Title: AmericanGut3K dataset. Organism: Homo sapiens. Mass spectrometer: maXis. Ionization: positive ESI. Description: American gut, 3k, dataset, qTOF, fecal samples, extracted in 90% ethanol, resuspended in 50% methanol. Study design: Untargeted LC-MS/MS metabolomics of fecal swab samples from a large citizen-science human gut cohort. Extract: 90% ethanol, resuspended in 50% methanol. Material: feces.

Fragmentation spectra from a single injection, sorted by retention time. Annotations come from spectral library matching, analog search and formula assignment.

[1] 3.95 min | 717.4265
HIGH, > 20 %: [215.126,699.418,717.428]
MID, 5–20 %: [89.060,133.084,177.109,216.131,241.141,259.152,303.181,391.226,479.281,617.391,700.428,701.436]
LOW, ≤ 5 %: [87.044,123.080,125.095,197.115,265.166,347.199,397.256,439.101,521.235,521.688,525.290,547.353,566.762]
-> Ion C33H65O16+, likely [M+H]+ of C33H64O16; structure open. Estimated probability 0.95.
Possible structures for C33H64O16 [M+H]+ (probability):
- O=C(O)CCCCCCCC(=O)OCCOCCOCCOCCOCCOCCOCCOCCOCCOCCOCCOCCO (in silico) (0.21)
- something else (0.79)
Peak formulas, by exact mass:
- 717.428 = C33H65O16+ (precursor)
- 699.418 = C33H63O15+ loss of H2O
- 617.391 = C32H57O11+
- 479.281 = C23H43O10+
- 391.226 = C26H31O3+
- 303.181 = C15H27O6+
- 215.126 = C11H19O4+
- 89.060 = C4H9O2+
- 87.044 = C4H7O2+

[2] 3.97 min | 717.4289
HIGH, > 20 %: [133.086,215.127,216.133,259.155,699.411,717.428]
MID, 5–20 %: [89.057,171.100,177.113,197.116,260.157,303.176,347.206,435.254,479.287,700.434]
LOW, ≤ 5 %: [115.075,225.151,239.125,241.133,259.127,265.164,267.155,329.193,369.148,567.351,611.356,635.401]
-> Ion C33H65O16+, likely [M+H]+ of C33H64O16; structure open. Estimated probability 0.94.
Possible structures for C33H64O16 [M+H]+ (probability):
- O=C(O)CCCCCCCC(=O)OCCOCCOCCOCCOCCOCCOCCOCCOCCOCCOCCOCCO (in silico) (0.21)
- something else (0.79)
Peak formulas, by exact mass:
- 717.428 = C33H65O16+ (precursor)
- 699.411 = C33H63O15+ loss of H2O
- 635.401 = C32H59O12+ loss of CH6O4
- 567.351 = C31H51O9+
- 479.287 = C23H43O10+
- 369.148 = C25H21O3+
- 347.206 = C17H31O7+
- 265.164 = C12H25O6+
- 259.155 = C13H23O5+
- 215.127 = C11H19O4+
- 197.116 = C11H17O3+
- 115.075 = C6H11O2+

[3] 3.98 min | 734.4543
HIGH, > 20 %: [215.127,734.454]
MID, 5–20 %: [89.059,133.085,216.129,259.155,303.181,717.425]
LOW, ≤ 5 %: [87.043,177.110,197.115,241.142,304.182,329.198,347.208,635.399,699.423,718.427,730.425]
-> Ion C33H68NO16+, likely [M+NH4]+ of C33H64O16; structure open. Estimated probability 0.92.
Possible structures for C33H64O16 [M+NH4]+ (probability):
- O=C(O)CCCCCCCC(=O)OCCOCCOCCOCCOCCOCCOCCOCCOCCOCCOCCOCCO (in silico) (0.19)
- something else (0.81)
Peak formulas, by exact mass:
- 734.454 = C33H68NO16+ (precursor)
- 717.425 = C33H65O16+ loss of NH3
- 635.399 = C32H59O12+ loss of CH9NO4
- 303.181 = C15H27O6+
- 259.155 = C16H21NO2+•
- 215.127 = C11H19O4+
- 89.059 = C4H9O2+

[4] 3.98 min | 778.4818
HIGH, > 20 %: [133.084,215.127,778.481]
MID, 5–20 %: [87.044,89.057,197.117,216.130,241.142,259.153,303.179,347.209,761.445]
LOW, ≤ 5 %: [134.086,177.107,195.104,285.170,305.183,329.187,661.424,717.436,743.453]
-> Ion C35H72NO17+, likely [M+NH4]+ of C35H68O17; structure open. Estimated probability 0.94.
Possible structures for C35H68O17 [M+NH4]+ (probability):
- O=C(O)CCCCCCCC(=O)OCCOCCOCCOCCOCCOCCOCCOCCOCCOCCOCCOCCOCCO (in silico) (0.22)
- something else (0.78)
Peak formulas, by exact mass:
- 778.481 = C35H72NO17+ (precursor)
- 347.209 = C20H29NO4+•
- 303.179 = C15H27O6+
- 259.153 = C13H23O5+
- 241.142 = C13H21O4+
- 215.127 = C11H19O4+
- 197.117 = C11H17O3+
- 87.044 = C4H7O2+

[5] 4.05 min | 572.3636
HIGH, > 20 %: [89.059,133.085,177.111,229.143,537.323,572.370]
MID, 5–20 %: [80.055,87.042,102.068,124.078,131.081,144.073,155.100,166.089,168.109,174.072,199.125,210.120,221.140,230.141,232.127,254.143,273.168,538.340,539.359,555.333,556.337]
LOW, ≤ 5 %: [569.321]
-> Ion C26H54NO12+, likely [M+NH4]+ of C26H50O12; structure open. Estimated probability 0.95.
Possible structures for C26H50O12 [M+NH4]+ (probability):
- O=C(O)CCCCCCCCC(=O)OCCOCCOCCOCCOCCOCCOCCOCCO (in silico) (0.17)
- O=C(CCCCCCCCC(=O)OCCOCCOCCOCCO)OCCOCCOCCOCCO (0.04)
- something else (0.79)
Peak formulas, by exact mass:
- 555.333 = C26H51O12+ loss of NH3
- 537.323 = C26H49O11+ loss of H2O + NH3
- 273.168 = C14H25O5+
- 229.143 = C12H21O4+
- 221.140 = C13H19NO2+•
- 89.059 = C4H9O2+

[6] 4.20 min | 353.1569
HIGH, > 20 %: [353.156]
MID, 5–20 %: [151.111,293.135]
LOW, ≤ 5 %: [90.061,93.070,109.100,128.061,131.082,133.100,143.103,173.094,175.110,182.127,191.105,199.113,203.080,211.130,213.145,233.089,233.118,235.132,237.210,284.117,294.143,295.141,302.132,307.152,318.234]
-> Ion C16H26NaO7+, likely [M+Na]+ of C16H26O7; structure open. Estimated probability 0.98.
Possible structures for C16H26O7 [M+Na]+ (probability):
- CC(=O)OCC1OC(C(C)C)C(C)C(OC(C)=O)C1OC(C)=O (0.06)
- CC(=O)OCC(C)C1OC(OC(C)=O)C(OC(C)=O)C(C)C1C (0.05)
- CCCC1OC(CC)C(OC(C)=O)C(OC(C)=O)C1OC(C)=O (0.05)
- CCC(C)C1OC(OC(C)=O)C(OC(C)=O)C(OC(C)=O)C1C (0.05)
- something else (0.79)
Peak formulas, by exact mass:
- 353.156 = C16H26NaO7+ (precursor)
- 307.152 = C15H24NaO5+ loss of CH2O2
- 293.135 = C14H22NaO5+ loss of C2H4O2
- 235.132 = C14H19O3+
- 233.118 = C14H17O3+
- 213.145 = C10H22NaO3+
- 211.130 = C10H20NaO3+
- 191.105 = C12H15O2+
- 175.110 = C12H15O+
- 173.094 = C10H14NaO+
- 151.111 = C10H15O+
- 93.070 = C7H9+

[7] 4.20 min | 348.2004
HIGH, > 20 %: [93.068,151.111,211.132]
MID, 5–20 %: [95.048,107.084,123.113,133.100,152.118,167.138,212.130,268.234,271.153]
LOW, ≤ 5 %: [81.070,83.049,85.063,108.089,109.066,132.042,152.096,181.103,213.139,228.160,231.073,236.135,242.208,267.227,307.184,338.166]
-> Ion C16H30NO7+, likely [M+NH4]+ of C16H26O7; structure open. Estimated probability 0.93.
Peak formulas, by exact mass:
- 271.153 = C14H23O5+ loss of C2H7NO2
- 211.132 = C12H19O3+
- 151.111 = C10H15O+
- 133.100 = C10H13+
- 95.048 = C6H7O+

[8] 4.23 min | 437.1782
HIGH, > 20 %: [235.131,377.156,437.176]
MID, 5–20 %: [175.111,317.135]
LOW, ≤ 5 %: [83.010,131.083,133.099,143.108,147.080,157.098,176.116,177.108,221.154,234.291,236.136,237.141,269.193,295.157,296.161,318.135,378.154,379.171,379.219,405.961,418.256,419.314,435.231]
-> Ion C20H30NaO9+, likely [M+Na]+ of C20H30O9; structure open. Class: Carboxylic acids and derivatives. Estimated probability 0.95.
Possible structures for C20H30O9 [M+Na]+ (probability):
- C=C(CCOC(C)=O)CC1CC(OC(C)=O)C(OC(C)=O)C(CCOC(C)=O)O1 (0.11)
- CC(=O)OC(C)CC(CC(CC1CC2CC(CC(=O)O2)O1)OC(C)=O)OC(C)=O (in silico) (0.09)
- CC(=O)OC(C)CC(CC(CC1CC(OC(C)=O)C=CO1)OC(C)=O)OC(C)=O (in silico) (0.05)
- C=CC(CC(COC(C)=O)OC(C)=O)OC(C=C)CC(COC(C)=O)OC(C)=O (0.04)
- something else (0.71)
Peak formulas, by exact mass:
- 437.176 = C20H30NaO9+ (precursor)
- 379.171 = C18H28NaO7+ loss of C2H2O2
- 377.156 = C18H26NaO7+ loss of C2H4O2
- 317.135 = C16H22NaO5+
- 221.154 = C14H21O2+
- 175.111 = C12H15O+
- 147.080 = C10H11O+
- 83.010 = C2H4NaO2+

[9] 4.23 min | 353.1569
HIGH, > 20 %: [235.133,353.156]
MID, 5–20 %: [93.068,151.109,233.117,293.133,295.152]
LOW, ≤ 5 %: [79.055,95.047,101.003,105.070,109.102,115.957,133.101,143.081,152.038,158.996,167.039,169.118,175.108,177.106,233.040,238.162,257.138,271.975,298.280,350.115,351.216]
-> Ion C16H26NaO7+, likely [M+Na]+ of C16H26O7; structure open. Estimated probability 0.94.
Peak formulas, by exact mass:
- 353.156 = C16H26NaO7+ (precursor)
- 257.138 = C13H21O5+ loss of C3H5NaO2
- 235.133 = C14H19O3+
- 233.117 = C14H17O3+
- 175.108 = C10H16NaO+
- 151.109 = C8H16NaO+
- 133.101 = C10H13+
- 109.102 = C8H13+
- 105.070 = C8H9+
- 95.047 = C4H8NaO+

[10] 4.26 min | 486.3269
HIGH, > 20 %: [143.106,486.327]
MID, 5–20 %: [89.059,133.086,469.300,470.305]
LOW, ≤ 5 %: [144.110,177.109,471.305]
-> Ion C22H48NO10+, likely [M+NH4]+ of C22H44O10; structure open. Estimated probability 0.96.
Possible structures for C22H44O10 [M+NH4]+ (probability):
- CCCCCC(=O)OCCOCCOCCOCCOCCOCCOCCOCCO (0.45)
- something else (0.55)
Peak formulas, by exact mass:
- 486.327 = C22H48NO10+ (precursor)
- 469.300 = C22H45O10+ loss of NH3
- 143.106 = C8H15O2+
- 89.059 = C4H9O2+

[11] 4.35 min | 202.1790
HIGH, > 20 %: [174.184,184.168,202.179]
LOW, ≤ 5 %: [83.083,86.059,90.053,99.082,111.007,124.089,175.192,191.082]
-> Ion C11H24NO2+, likely [M+H]+ of C11H23NO2; structure open. Estimated probability 0.95.
Possible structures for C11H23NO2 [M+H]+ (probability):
- CCCCCCCCN(C=O)CCO (in silico) (0.18)
- something else (0.82)
Peak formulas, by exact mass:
- 202.179 = C11H24NO2+ (precursor)
- 184.168 = C11H22NO+ loss of H2O
- 174.184 = C10H24NO+ loss of CO

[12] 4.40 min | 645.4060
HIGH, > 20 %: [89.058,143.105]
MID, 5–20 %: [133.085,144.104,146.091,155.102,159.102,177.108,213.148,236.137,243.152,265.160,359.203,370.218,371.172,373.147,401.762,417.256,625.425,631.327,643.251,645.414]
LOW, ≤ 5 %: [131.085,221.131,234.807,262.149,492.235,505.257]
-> Composition C30H61O14+; not identified further. Estimated probability 0.91.
Peak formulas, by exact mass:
- 265.160 = C19H21O+
- 221.131 = C17H17+
- 213.148 = C12H21O3+
- 159.102 = C8H15O3+
- 143.105 = C8H15O2+
- 131.085 = C10H11+

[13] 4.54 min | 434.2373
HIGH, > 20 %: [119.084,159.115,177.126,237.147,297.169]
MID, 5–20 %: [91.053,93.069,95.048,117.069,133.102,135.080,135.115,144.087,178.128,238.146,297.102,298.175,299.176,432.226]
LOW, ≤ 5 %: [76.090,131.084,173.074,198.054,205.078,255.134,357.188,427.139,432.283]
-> Ion C20H36NO9+, likely [M+NH4]+ of C20H32O9; structure open. Estimated probability 0.95.
Peak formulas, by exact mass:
- 298.175 = C16H26O5+•
- 297.169 = C16H25O5+
- 237.147 = C14H21O3+
- 177.126 = C12H17O+
- 135.080 = C9H11O+
- 133.102 = C10H13+
- 119.084 = C9H11+
- 117.069 = C9H9+
- 95.048 = C6H7O+
- 93.069 = C7H9+
- 91.053 = C7H7+

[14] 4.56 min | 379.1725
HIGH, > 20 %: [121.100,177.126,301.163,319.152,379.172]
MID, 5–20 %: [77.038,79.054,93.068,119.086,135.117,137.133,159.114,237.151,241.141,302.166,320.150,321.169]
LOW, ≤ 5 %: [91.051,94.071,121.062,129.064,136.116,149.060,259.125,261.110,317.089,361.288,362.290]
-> Ion C18H28NaO7+, likely [M+Na]+ of C18H28O7; structure open. Class: Carboxylic acids and derivatives. Estimated probability 0.94.
Peak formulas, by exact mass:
- 379.172 = C18H28NaO7+ (precursor)
- 321.169 = C18H25O5+ loss of H3NaO2
- 319.152 = C16H24NaO5+ loss of C2H4O2
- 177.126 = C10H18NaO+
- 149.060 = C9H9O2+
- 137.133 = C10H17+
- 135.117 = C10H15+
- 121.062 = C6H10NaO+
- 119.086 = C9H11+
- 79.054 = C6H7+
- 77.038 = C6H5+

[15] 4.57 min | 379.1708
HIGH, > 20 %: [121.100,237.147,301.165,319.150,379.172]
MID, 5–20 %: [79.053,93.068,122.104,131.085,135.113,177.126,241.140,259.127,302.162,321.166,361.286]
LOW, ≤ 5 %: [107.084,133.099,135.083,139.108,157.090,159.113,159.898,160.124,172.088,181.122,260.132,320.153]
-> Ion C18H28NaO7+, likely [M+Na]+ of C18H28O7; structure open. Class: Carboxylic acids and derivatives. Estimated probability 0.97.
Peak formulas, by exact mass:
- 379.172 = C18H28NaO7+ (precursor)
- 321.166 = C16H26NaO5+ loss of C2H2O2
- 319.150 = C16H24NaO5+ loss of C2H4O2
- 301.165 = C15H25O6+ loss of C3H3NaO
- 241.140 = C11H22NaO4+
- 181.122 = C11H17O2+
- 177.126 = C12H17O+
- 131.085 = C10H11+

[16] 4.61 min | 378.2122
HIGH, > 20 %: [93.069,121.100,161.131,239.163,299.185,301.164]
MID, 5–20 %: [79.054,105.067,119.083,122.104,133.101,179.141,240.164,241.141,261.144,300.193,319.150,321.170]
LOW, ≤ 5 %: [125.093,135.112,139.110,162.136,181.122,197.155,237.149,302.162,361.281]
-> Ion C17H32NO8+, likely [M+NH4]+ of C17H28O8; structure open. Class: Carboxylic acids and derivatives. Estimated probability 0.96.
Possible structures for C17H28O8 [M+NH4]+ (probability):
- [5-acetyloxy-3,3-bis(2-acetyloxyethyl)pentyl] acetate, CC(=O)OCCC(CCOC(C)=O)(CCOC(C)=O)CCOC(C)=O (0.14)
- 4,6,8-triacetyloxynonan-2-yl acetate, CC(=O)OC(C)CC(CC(CC(C)OC(C)=O)OC(C)=O)OC(C)=O (0.11)
- [(2R,3R,4R,5S)-3,4,5-triacetyloxynonan-2-yl] acetate, CCCCC(OC(C)=O)C(OC(C)=O)C(OC(C)=O)C(C)OC(C)=O (0.06)
- CC(=O)OCC(CCCCCC(COC(C)=O)OC(C)=O)OC(C)=O (in silico) (0.03)
- something else (0.66)
Peak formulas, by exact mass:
- 301.164 = C15H25O6+ loss of C2H7NO2
- 299.185 = C16H27O5+ loss of CH5NO3
- 239.163 = C14H23O3+
- 181.122 = C11H17O2+
- 161.131 = C12H17+
- 139.110 = C9H15O+
- 133.101 = C10H13+
- 121.100 = C9H13+
- 93.069 = C7H9+
- 79.054 = C6H7+

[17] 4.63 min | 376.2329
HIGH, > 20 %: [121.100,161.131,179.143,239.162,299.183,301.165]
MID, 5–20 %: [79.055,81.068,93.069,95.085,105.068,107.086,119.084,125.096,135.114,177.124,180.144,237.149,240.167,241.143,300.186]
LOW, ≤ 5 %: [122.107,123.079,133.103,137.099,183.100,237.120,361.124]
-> Ion C18H34NO7+, likely [M+NH4]+ of C18H30O7; structure open. Estimated probability 0.98.
Peak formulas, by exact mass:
- 301.165 = C15H25O6+ loss of C3H9NO
- 299.183 = C16H27O5+ loss of C2H7NO2
- 241.143 = C13H21O4+
- 239.162 = C14H23O3+
- 179.143 = C12H19O+
- 125.096 = C8H13O+
- 121.100 = C9H13+
- 95.085 = C7H11+
- 93.069 = C7H9+
- 79.055 = C6H7+

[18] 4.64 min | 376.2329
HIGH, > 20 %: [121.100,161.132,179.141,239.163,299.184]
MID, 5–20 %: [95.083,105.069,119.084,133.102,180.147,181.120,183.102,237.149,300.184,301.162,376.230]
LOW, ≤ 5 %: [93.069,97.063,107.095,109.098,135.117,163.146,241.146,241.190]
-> Ion C18H34NO7+, likely [M+NH4]+ of C18H30O7; structure open. Estimated probability 0.97.
Peak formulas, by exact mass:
- 376.230 = C18H34NO7+ (precursor)
- 299.184 = C16H27O5+ loss of C2H7NO2
- 239.163 = C14H23O3+
- 183.102 = C10H15O3+
- 161.132 = C12H17+
- 121.100 = C9H13+
- 105.069 = C8H9+

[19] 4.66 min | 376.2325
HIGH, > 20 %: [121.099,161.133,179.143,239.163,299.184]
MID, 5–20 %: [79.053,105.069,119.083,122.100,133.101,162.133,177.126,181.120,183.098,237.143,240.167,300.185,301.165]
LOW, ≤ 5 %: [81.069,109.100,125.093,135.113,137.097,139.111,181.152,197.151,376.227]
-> Ion C18H34NO7+, likely [M+NH4]+ of C18H30O7; structure open. Estimated probability 0.98.
Peak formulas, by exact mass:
- 301.165 = C15H25O6+ loss of C3H9NO
- 299.184 = C16H27O5+ loss of C2H7NO2
- 239.163 = C14H23O3+
- 179.143 = C12H19O+
- 177.126 = C12H17O+
- 161.133 = C12H17+
- 133.101 = C10H13+
- 105.069 = C8H9+
- 81.069 = C6H9+

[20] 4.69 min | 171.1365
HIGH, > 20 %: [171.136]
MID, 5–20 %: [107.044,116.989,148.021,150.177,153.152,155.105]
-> Unknown.

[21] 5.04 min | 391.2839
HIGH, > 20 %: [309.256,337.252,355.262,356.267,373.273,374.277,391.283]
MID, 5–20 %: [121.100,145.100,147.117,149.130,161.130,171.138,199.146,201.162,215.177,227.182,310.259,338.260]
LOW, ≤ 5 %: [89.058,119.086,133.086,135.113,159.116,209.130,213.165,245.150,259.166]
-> Tentative: 12-Ketolithocholic acid (C24H38O4, [M+H]+), CC(CCC(=O)O)C1CCC2C3CCC4CC(O)CCC4(C)C3CC(=O)C12C, or a close isomer. (Lipids and lipid-like molecules > Steroids and steroid derivatives).
Peak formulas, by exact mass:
- 391.283 = C24H39O4+ (precursor)
- 373.273 = C24H37O3+ loss of H2O
- 355.262 = C24H35O2+ loss of 2 H2O
- 337.252 = C24H33O+ loss of 3 H2O
- 309.256 = C23H33+ loss of CH6O4
- 213.165 = C16H21+

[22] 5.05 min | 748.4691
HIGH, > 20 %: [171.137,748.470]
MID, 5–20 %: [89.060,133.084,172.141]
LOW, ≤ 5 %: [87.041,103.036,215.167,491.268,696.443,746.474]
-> Ion C34H70NO16+, likely [M+NH4]+ of C34H66O16; structure open. Class: Carboxylic acids and derivatives. Estimated probability 0.94.
Possible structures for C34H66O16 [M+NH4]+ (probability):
- CCCCCCCC(=O)OCCOCCOCCOCCOCCOCCOCCOCCOCCOCCOCCOCCOCC(=O)O (0.46)
- something else (0.54)
Peak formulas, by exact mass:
- 748.470 = C34H70NO16+ (precursor)
- 171.137 = C10H19O2+
- 89.060 = C4H9O2+
